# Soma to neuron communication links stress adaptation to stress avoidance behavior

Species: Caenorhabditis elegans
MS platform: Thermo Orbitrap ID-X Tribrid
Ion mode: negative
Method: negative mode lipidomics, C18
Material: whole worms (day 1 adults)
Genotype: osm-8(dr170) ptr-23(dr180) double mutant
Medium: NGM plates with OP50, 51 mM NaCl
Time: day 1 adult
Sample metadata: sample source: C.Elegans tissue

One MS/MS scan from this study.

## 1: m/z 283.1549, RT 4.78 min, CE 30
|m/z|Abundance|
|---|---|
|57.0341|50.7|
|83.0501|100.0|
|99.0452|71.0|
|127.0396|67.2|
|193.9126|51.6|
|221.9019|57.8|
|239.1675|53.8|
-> The ion is C15H23O5-. Confidence 0.92.
Fragment ions: 57.0341 C3H5O-; 83.0501 C5H7O-; 99.0452 C5H7O2-; 127.0396 C6H7O3-
